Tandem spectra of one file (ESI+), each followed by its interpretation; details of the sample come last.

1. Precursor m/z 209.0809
93.070 | 519 "C7H9+ (C4H4O4 lost)" / 95.086 | 496 "C7H11+ (C4H2O4 lost)" / 106.042 | 365 "C7H6O+•" / 107.086 | 404 "C8H11+ (C3H2O4 lost)" / 121.065 | 538 "C8H9O+ (C3H4O3 lost)" / 135.117 | 580 / 145.101 | 389 / 149.060 | 999 "C9H9O2+ (C2H4O2 lost)" / 163.112 | 568 / 177.054 | 307 "C10H9O3+ (CH4O lost)"
Call: Composition C11H13O4+; not identified further. Confidence 1.00. Elutes at 206 s.

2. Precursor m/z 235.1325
93.070 | 271 "C7H9+ (C7H10O3 lost)" / 105.071 | 199 / 107.086 | 308 "C8H11+ (C6H8O3 lost)" / 136.052 | 503 "C8H8O2+•" / 137.060 | 213 "C8H9O2+ (C6H10O lost)" / 142.123 | 716 / 171.117 | 736 "C13H15+ (CH2O2 + H2O lost)" / 189.127 | 306 "C13H17O+ (CH2O2 lost)" / 217.122 | 687 "C14H17O2+ (H2O lost)" / 235.132 | 999 "C14H19O3+ precursor"
Call: Composition C14H19O3+; not identified further. Confidence 1.00. Elutes at 206 s.

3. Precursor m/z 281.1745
107.049 | 805 "C7H7O+ (C9H18O3 lost)" / 127.112 | 999 "C8H15O+ (C8H10O3 lost)" / 155.106 | 556 "C9H15O2+ (C7H10O2 lost)" / 159.080 | 260 / 177.091 | 480 "C11H13O2+ (C5H12O2 lost)" / 195.105 | 236 / 211.075 | 381 / 245.154 | 479 "C16H21O2+ (2 H2O lost)" / 263.164 | 332 "C16H23O3+ (H2O lost)" / 281.176 | 391 "C16H25O4+ precursor"
Call: C16H25O4+; most likely C16H24O4 as [M+H]+. No structure assigned. Confidence 0.95. Elutes at 207 s.

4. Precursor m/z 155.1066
85.029 | 322 "C4H5O2+ (C5H10 lost)" / 93.070 | 175 "C7H9+ (C2H6O2 lost)" / 95.086 | 999 "C7H11+ (C2H4O2 lost)" / 99.081 | 210 "C6H11O+ (C3H4O lost)" / 109.101 | 464 "C8H13+ (CH2O2 lost)" / 113.964 | 133 / 119.086 | 127 "C9H11+ (2 H2O lost)" / 127.112 | 112 "C8H15O+ (CO lost)" / 137.096 | 129 "C9H13O+ (H2O lost)" / 155.106 | 103 "C9H15O2+ precursor"
Call: Composition C9H15O2+; not identified further. Confidence 1.00. Elutes at 209 s.

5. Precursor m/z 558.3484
89.060 | 202 "C4H9O2+" / 97.102 | 54 "C7H13+" / 99.045 | 54 / 125.096 | 107 / 133.086 | 125 "C6H13O3+" / 215.128 | 999 "C11H19O4+" / 216.131 | 157 / 259.153 | 146 "C13H23O5+" / 303.179 | 107 "C15H27O6+" / 523.309 | 72
Call: C25H52NO12+; most likely C25H48O12 as [M+NH4]+. No structure assigned. Confidence 0.93. Elutes at 207 s.
Candidates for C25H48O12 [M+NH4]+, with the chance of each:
O=C(O)CCCCCCCC(=O)OCCOCCOCCOCCOCCOCCOCCOCCO (in silico) (0.09)
O=C(CCCCCCCC(=O)OCCOCCOCCOCCO)OCCOCCOCCOCCO (in silico) (0.04)
not listed (0.87)

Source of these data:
Listed for the study as a whole: Homo sapiens, environmental samples
Instrument: Orbitrap (Q-Exactive)
Study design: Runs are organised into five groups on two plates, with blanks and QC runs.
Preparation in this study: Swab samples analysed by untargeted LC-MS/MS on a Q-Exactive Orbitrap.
Material: swab
MassIVE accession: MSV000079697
